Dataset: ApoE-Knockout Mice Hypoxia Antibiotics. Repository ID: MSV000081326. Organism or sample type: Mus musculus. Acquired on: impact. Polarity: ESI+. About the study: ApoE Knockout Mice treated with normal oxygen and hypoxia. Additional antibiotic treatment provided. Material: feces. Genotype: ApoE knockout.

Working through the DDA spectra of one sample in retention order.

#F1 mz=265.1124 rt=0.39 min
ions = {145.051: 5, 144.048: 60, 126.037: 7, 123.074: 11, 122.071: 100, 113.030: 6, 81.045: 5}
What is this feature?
C12H17N4OS, seen as [M]+. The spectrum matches Thiamine, Cc1ncc(C[n+]2csc(CCO)c2C)c(=N)[nH]1 (MSI level 2). Belongs to Organoheterocyclic compounds / Diazines.
Assigned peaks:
m/z 81.045 C4H5N2+
m/z 122.071 C6H8N3+ (piece *Cc1cnc(C)[nH]c1=N)
m/z 126.037 C6H8NS+
m/z 144.048 C6H10NOS+

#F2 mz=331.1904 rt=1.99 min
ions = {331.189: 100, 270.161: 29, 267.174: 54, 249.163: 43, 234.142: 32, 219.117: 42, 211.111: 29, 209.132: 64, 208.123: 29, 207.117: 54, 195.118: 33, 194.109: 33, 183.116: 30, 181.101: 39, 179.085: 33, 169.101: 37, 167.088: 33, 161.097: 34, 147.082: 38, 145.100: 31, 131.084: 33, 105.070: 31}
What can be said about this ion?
Ion formula C20H27O4+; adduct and structure open.
Assigned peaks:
m/z 105.070 C8H9+
m/z 145.100 C11H13+
m/z 147.082 C10H11O+
m/z 161.097 C11H13O+
m/z 169.101 C13H13+
m/z 179.085 C14H11+
m/z 181.101 C14H13+
m/z 183.116 C14H15+
m/z 195.118 C15H15+
m/z 209.132 C16H17+
m/z 211.111 C15H15O+
m/z 219.117 C17H15+
m/z 249.163 C19H21+
m/z 267.174 C19H23O+
m/z 331.189 C20H27O4+ (precursor)

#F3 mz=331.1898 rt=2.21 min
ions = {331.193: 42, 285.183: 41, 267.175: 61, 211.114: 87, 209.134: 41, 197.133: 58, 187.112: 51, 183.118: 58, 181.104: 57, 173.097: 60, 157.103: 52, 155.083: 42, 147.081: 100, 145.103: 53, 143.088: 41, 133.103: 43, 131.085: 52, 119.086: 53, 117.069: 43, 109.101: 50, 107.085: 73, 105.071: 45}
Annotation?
Ion formula C20H27O4+; adduct and structure open.
Assigned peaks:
m/z 105.071 C8H9+
m/z 107.085 C8H11+
m/z 109.101 C8H13+
m/z 117.069 C9H9+
m/z 119.086 C9H11+
m/z 131.085 C10H11+
m/z 147.081 C10H11O+
m/z 157.103 C12H13+
m/z 173.097 C12H13O+
m/z 183.118 C14H15+
m/z 187.112 C13H15O+
m/z 197.133 C15H17+
m/z 209.134 C16H17+
m/z 211.114 C15H15O+
m/z 267.175 C19H23O+
m/z 331.193 C20H27O4+ (precursor)

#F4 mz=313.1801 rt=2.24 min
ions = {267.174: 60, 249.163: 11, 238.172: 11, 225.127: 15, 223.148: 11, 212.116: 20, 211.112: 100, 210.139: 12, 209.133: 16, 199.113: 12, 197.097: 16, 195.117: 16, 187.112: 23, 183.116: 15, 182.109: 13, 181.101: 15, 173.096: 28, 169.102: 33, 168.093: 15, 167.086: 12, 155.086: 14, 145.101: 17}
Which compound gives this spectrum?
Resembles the [M+H-H2O]+ spectrum of 9-hydroxy-1,4a-dimethyl-7-propan-2-yl-2,3,4,9,10,10a-hexahydrophenanthrene-1-carboxylic acid (CC(C)c1ccc2c(c1)C(O)CC1C(C)(C(=O)O)CCCC21C, m/z 299.2006); the precursor differs by +O -H2. Ion formula C20H25O3+. The scaffold is a hypothesis.
Assigned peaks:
m/z 145.101 C11H13+
m/z 155.086 C12H11+
m/z 167.086 C13H11+
m/z 169.102 C13H13+
m/z 173.096 C12H13O+
m/z 181.101 C14H13+
m/z 183.116 C14H15+
m/z 187.112 C13H15O+
m/z 195.117 C15H15+
m/z 197.097 C14H13O+
m/z 199.113 C14H15O+
m/z 209.133 C16H17+
m/z 211.112 C15H15O+
m/z 223.148 C17H19+
m/z 225.127 C16H17O+
m/z 267.174 C19H23O+

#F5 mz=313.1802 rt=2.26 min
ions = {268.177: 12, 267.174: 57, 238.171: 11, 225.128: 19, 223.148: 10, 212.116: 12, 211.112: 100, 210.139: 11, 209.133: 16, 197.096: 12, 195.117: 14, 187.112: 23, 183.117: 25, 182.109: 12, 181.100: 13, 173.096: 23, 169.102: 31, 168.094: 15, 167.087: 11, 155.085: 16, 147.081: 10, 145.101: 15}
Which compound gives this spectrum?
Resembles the [M+H-H2O]+ spectrum of 9-hydroxy-1,4a-dimethyl-7-propan-2-yl-2,3,4,9,10,10a-hexahydrophenanthrene-1-carboxylic acid (CC(C)c1ccc2c(c1)C(O)CC1C(C)(C(=O)O)CCCC21C, m/z 299.2006); the precursor differs by +O -H2. Ion formula C20H25O3+. The formula is firmer than the structure.
Assigned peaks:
m/z 145.101 C11H13+
m/z 147.081 C10H11O+
m/z 155.085 C12H11+
m/z 167.087 C13H11+
m/z 169.102 C13H13+
m/z 173.096 C12H13O+
m/z 183.117 C14H15+
m/z 187.112 C13H15O+
m/z 195.117 C15H15+
m/z 197.096 C14H13O+
m/z 209.133 C16H17+
m/z 211.112 C15H15O+
m/z 223.148 C17H19+
m/z 225.128 C16H17O+
m/z 267.174 C19H23O+

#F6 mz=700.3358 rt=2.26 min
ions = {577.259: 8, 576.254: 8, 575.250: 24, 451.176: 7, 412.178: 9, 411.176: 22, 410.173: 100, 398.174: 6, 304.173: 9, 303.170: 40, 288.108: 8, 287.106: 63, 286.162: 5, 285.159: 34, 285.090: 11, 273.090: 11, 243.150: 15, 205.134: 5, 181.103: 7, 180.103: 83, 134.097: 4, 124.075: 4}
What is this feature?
Likely formula C35H49N5O8S ([M+H]+, ion C35H50N5O8S+). Likely class: Tetrapyrroles and derivatives.
Assigned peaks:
m/z 124.075 C7H10NO+
m/z 134.097 C9H12N+
m/z 180.103 C10H14NO2+
m/z 205.134 C12H17N2O+
m/z 243.150 C15H19N2O+
m/z 303.170 C17H23N2O3+
Chance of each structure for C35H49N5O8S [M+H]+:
6% CCC1=C(C)C(Cc2[nH]c(Cc3[nH]c(CC4NC(=O)C(C)=C4CC)c(C)c3CCC(=O)O)c(CCC(=O)NCCS(=O)(=O)O)c2C)NC1=O (in silico)
5% CCC1=C(C)C(Cc2[nH]c(Cc3[nH]c(CC4NC(=O)C(C)=C4CC)c(C)c3CCC(=O)NCCS(=O)(=O)O)c(CCC(=O)O)c2C)NC1=O (in silico)
89% not listed

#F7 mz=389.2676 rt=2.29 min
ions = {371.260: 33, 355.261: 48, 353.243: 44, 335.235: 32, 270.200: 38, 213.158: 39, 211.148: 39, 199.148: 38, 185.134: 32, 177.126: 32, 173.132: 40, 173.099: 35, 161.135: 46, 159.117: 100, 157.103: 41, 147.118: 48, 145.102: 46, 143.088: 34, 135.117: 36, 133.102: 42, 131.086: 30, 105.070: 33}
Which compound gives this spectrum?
Ion formula C24H37O4+; adduct and structure open. Likely class: Steroids and steroid derivatives.
Assigned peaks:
m/z 105.070 C8H9+
m/z 131.086 C10H11+
m/z 133.102 C10H13+
m/z 135.117 C10H15+
m/z 145.102 C11H13+
m/z 147.118 C11H15+
m/z 157.103 C12H13+
m/z 159.117 C12H15+
m/z 173.132 C13H17+
m/z 185.134 C14H17+
m/z 199.148 C15H19+
m/z 211.148 C16H19+
m/z 371.260 C24H35O3+

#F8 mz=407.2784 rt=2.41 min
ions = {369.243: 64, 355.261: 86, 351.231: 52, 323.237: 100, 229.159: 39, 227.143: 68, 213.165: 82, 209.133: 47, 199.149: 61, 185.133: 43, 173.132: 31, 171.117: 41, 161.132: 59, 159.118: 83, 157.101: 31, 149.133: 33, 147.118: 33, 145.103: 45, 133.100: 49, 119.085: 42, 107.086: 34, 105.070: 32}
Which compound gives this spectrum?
Level 3: related to the [M+H]+ ion of Isodeoxycholic acid, CC(CCC(=O)O)C1CCC2C3C(O)CC4CCCCC4(C)C3CC(O)C12C, with +O -H2 (+13.9793 Da). Likely C24H38O5, observed as [M+H]+. Suggests CH2 oxidized to a carbonyl. The formula is firmer than the structure.
Assigned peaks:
m/z 105.070 C8H9+
m/z 107.086 C8H11+
m/z 119.085 C9H11+
m/z 133.100 C10H13+
m/z 147.118 C11H15+
m/z 149.133 C11H17+
m/z 157.101 C12H13+
m/z 159.118 C12H15+
m/z 161.132 C12H17+
m/z 171.117 C13H15+
m/z 173.132 C13H17+
m/z 185.133 C14H17+
m/z 199.149 C15H19+
m/z 209.133 C16H17+
m/z 213.165 C16H21+
m/z 229.159 C16H21O+
m/z 323.237 C23H31O+

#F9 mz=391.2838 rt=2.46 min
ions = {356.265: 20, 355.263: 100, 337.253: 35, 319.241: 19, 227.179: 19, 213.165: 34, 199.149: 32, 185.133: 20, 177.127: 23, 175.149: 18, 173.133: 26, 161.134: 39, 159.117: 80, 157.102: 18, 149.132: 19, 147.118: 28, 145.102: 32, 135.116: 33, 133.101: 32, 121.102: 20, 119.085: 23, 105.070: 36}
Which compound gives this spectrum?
Ion formula C24H39O4+; adduct and structure open. Likely class: Steroids and steroid derivatives.
Assigned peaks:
m/z 105.070 C8H9+
m/z 119.085 C9H11+
m/z 121.102 C9H13+
m/z 133.101 C10H13+
m/z 135.116 C10H15+
m/z 145.102 C11H13+
m/z 147.118 C11H15+
m/z 149.132 C11H17+
m/z 157.102 C12H13+
m/z 159.117 C12H15+
m/z 161.134 C12H17+
m/z 173.133 C13H17+
m/z 175.149 C13H19+
m/z 177.127 C12H17O+
m/z 185.133 C14H17+
m/z 199.149 C15H19+
m/z 213.165 C16H21+
m/z 227.179 C17H23+
m/z 319.241 C24H31+
m/z 337.253 C24H33O+
m/z 355.263 C24H35O2+

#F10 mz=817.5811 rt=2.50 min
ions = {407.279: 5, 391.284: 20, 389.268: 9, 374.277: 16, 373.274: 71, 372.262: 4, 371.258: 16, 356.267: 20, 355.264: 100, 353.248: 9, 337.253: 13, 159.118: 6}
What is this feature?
Ion formula C48H81O10+; adduct and structure open. Likely class: Steroids and steroid derivatives.
Assigned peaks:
m/z 159.118 C12H15+
m/z 337.253 C24H33O+
m/z 353.248 C24H33O2+
m/z 355.264 C24H35O2+
m/z 371.258 C24H35O3+
m/z 373.274 C24H37O3+
m/z 389.268 C24H37O4+
m/z 391.284 C24H39O4+
m/z 407.279 C24H39O5+

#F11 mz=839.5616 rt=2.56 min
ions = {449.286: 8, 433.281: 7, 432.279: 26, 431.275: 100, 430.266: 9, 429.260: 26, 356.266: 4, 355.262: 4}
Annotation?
Ion formula C48H80NaO10+; adduct and structure open. Likely class: Steroids and steroid derivatives.

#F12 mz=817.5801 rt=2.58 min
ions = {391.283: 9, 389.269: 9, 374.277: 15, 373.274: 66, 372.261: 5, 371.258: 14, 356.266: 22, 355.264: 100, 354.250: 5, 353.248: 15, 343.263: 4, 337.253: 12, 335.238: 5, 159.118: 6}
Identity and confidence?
Ion formula C48H81O10+; adduct and structure open. Likely class: Steroids and steroid derivatives.
Assigned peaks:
m/z 159.118 C12H15+
m/z 335.238 C24H31O+
m/z 337.253 C24H33O+
m/z 343.263 C23H35O2+
m/z 353.248 C24H33O2+
m/z 355.264 C24H35O2+
m/z 371.258 C24H35O3+
m/z 373.274 C24H37O3+
m/z 389.269 C24H37O4+
m/z 391.283 C24H39O4+

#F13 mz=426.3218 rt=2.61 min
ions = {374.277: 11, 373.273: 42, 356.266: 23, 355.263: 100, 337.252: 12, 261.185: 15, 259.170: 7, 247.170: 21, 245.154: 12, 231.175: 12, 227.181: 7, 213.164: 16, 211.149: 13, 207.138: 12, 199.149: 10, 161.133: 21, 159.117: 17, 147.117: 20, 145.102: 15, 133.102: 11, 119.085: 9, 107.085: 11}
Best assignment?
[M+NH4]+ of C24H40O5. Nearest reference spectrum cholic acid, CC(CCC(=O)O)C1CCC2C3C(O)CC4CC(O)CCC4(C)C3CC(O)C12C; the fit is partial, so an isomer is as likely.
Assigned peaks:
m/z 107.085 C8H11+
m/z 119.085 C9H11+
m/z 133.102 C10H13+
m/z 145.102 C11H13+
m/z 147.117 C11H15+
m/z 159.117 C12H15+
m/z 161.133 C12H17+
m/z 199.149 C15H19+
m/z 207.138 C13H19O2+
m/z 211.149 C16H19+
m/z 213.164 C16H21+
m/z 227.181 C17H23+
m/z 337.252 C24H33O+
m/z 355.263 C24H35O2+
m/z 373.273 C24H37O3+

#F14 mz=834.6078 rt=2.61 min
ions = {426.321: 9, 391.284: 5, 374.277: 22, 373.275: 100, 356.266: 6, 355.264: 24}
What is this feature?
Ion formula C48H84NO10+; adduct and structure open.
Assigned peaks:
m/z 355.264 C24H35O2+
m/z 373.275 C24H37O3+
m/z 391.284 C24H39O4+
m/z 426.321 C24H44NO5+

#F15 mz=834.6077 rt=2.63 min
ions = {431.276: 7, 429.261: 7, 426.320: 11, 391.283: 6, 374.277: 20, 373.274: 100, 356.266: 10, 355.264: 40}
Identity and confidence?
Ion formula C48H84NO10+; adduct and structure open. Likely class: Steroids and steroid derivatives.
Assigned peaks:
m/z 355.264 C24H35O2+
m/z 373.274 C24H37O3+
m/z 391.283 C24H39O4+
m/z 426.320 C24H44NO5+
m/z 429.261 C33H33+
m/z 431.276 C33H35+

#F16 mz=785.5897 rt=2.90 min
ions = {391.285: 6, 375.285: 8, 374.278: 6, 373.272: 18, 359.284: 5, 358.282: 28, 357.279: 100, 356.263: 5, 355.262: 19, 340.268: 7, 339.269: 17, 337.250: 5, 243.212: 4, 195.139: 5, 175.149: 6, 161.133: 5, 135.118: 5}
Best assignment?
Ion formula C48H81O8+; adduct and structure open. Likely class: Steroids and steroid derivatives.
Assigned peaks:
m/z 135.118 C10H15+
m/z 161.133 C12H17+
m/z 175.149 C13H19+
m/z 195.139 C12H19O2+
m/z 243.212 C18H27+
m/z 339.269 C24H35O+
m/z 355.262 C24H35O2+
m/z 357.279 C24H37O2+
m/z 373.272 C24H37O3+
m/z 391.285 C24H39O4+
Chance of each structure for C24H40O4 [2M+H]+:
30% Deoxycholic acid, CC(CCC(=O)O)C1CCC2C3CCC4CC(O)CCC4(C)C3CC(O)C12C
13% ChenoDeoxyCholic acid, CC(CCC(=O)O)C1CCC2C3C(O)CC4CC(O)CCC4(C)C3CCC12C
5% Hyodeoxycholic acid, CC(CCC(=O)O)C1CCC2C3CC(O)C4CC(O)CCC4(C)C3CCC12C
4% CC(CCC(=O)O)C1CCC2C3CCC4CC(O)CCC4(C)C3C(O)CC12C
3% 1beta,3alpha-Dihydroxy-5beta-cholan-24-oic Acid, CC(CCC(=O)O)C1CCC2C3CCC4CC(O)CC(O)C4(C)C3CCC12C
45% not listed

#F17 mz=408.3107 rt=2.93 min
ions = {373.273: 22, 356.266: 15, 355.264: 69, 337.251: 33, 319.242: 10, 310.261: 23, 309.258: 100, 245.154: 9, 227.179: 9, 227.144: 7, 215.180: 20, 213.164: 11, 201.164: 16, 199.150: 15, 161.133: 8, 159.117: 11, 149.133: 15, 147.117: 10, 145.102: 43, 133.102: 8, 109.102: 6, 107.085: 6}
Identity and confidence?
Formula C24H38O4, ion [M+NH4]+. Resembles 12-Ketolithocholic acid (C1(=O)CC2C(CCC3CC(O)CCC32C)C2CCC(C(C)CCC(=O)O)C12C) but not peak for peak; possibly an isomer.
Assigned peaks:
m/z 107.085 C8H11+
m/z 109.102 C8H13+
m/z 133.102 C10H13+
m/z 145.102 C11H13+
m/z 147.117 C11H15+
m/z 149.133 C11H17+
m/z 159.117 C12H15+
m/z 161.133 C12H17+
m/z 199.150 C15H19+
m/z 201.164 C15H21+
m/z 213.164 C16H21+
m/z 215.180 C16H23+
m/z 309.258 C23H33+
m/z 337.251 C24H33O+
m/z 355.264 C24H35O2+
m/z 373.273 C24H37O3+

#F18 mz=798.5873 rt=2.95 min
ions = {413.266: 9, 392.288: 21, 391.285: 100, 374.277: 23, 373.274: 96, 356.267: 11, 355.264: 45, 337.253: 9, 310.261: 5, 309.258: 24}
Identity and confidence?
Ion formula C48H80NO8+; adduct and structure open. Another ion of the same compound would help confirm this.
Assigned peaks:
m/z 309.258 C23H33+
m/z 337.253 C24H33O+
m/z 355.264 C24H35O2+
m/z 373.274 C24H37O3+
m/z 391.285 C24H39O4+
m/z 413.266 C26H37O4+

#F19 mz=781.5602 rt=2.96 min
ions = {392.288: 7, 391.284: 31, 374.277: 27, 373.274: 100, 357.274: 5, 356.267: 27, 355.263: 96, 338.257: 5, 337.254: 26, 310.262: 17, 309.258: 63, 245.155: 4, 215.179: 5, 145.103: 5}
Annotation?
Ion formula C48H77O8+; adduct and structure open. Likely class: Steroids and steroid derivatives.
Assigned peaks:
m/z 145.103 C11H13+
m/z 215.179 C16H23+
m/z 245.155 C16H21O2+
m/z 309.258 C23H33+
m/z 337.254 C24H33O+
m/z 355.263 C24H35O2+
m/z 373.274 C24H37O3+
m/z 391.284 C24H39O4+

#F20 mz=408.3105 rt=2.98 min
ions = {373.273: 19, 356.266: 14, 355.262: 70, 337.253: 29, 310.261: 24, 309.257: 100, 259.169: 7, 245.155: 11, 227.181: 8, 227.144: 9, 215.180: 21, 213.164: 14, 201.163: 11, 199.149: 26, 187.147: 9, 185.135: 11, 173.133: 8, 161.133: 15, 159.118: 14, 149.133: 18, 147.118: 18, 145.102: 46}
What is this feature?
Tentative: 12-Ketolithocholic acid (C24H38O4, [M+NH4]+), CC(CCC(=O)O)C1CCC2C3CCC4CC(O)CCC4(C)C3CC(=O)C12C, or a close isomer. Belongs to Steroids and steroid derivatives.
Assigned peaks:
m/z 145.102 C11H13+
m/z 147.118 C11H15+
m/z 149.133 C11H17+
m/z 159.118 C12H15+
m/z 161.133 C12H17+
m/z 173.133 C13H17+
m/z 187.147 C14H19+
m/z 199.149 C15H19+
m/z 201.163 C15H21+
m/z 213.164 C16H21+
m/z 215.180 C16H23+
m/z 309.257 C23H33+
m/z 337.253 C24H33O+
m/z 355.262 C24H35O2+
m/z 373.273 C24H37O3+

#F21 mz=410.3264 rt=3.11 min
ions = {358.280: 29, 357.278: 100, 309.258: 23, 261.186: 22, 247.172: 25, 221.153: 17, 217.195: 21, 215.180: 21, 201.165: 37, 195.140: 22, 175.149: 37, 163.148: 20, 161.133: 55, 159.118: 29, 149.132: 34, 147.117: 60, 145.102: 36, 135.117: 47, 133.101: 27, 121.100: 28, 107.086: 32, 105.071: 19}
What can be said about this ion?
C24H40O4, [M+NH4]+: Deoxycholic acid or an isomer (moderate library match). C1C2C(CCC3CC(O)CCC32C)C2CCC(C(C)CCC(=O)O)C2(C)C1O. Class: Lipids and lipid-like molecules > Steroids and steroid derivatives.
Assigned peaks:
m/z 105.071 C8H9+
m/z 107.086 C8H11+
m/z 121.100 C9H13+
m/z 133.101 C10H13+
m/z 135.117 C10H15+
m/z 145.102 C11H13+
m/z 147.117 C11H15+
m/z 149.132 C11H17+
m/z 159.118 C12H15+
m/z 161.133 C12H17+
m/z 163.148 C12H19+
m/z 175.149 C13H19+
m/z 195.140 C12H19O2+
m/z 201.165 C15H21+
m/z 215.180 C16H23+
m/z 221.153 C14H21O2+
m/z 357.278 C24H37O2+

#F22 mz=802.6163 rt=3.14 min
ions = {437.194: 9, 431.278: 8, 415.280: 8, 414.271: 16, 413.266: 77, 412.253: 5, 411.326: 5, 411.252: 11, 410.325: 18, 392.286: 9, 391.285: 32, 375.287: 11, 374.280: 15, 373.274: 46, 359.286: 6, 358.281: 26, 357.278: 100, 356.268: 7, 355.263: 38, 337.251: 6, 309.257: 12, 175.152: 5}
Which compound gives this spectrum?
Ion formula C48H84NO8+; adduct and structure open. Another ion of the same compound would help confirm this.
Assigned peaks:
m/z 309.257 C23H33+
m/z 337.251 C24H33O+
m/z 355.263 C24H35O2+
m/z 357.278 C24H37O2+
m/z 373.274 C24H37O3+
m/z 375.287 C24H39O3+
m/z 391.285 C24H39O4+
m/z 410.325 C24H44NO4+
m/z 411.252 C26H35O4+
m/z 431.278 C26H39O5+

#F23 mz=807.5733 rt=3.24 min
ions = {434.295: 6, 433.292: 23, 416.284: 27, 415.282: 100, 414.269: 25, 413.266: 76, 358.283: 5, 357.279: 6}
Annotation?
Ion formula C48H80NaO8+; adduct and structure open. Likely class: Steroids and steroid derivatives.

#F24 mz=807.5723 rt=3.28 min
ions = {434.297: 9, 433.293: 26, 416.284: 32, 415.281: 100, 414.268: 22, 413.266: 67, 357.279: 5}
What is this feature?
Ion formula C48H80NaO8+; adduct and structure open.
Assigned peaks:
m/z 413.266 C24H38NaO4+
m/z 415.281 C24H40NaO4+

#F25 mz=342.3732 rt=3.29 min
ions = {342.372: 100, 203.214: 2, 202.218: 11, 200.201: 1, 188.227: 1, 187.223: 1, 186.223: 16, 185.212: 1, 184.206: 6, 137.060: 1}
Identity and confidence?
Likely formula C22H48NO ([M]+, ion C22H48NO+).
Assigned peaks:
m/z 184.206 C12H26N+
m/z 186.223 C12H28N+
m/z 200.201 C12H26NO+
m/z 202.218 C12H28NO+
m/z 342.372 C22H48NO+ (precursor)
Chance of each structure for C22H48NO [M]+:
21% CCCCCCCCCC[N+](C)(C)CCCCCCCCCCO (in silico)
79% not listed
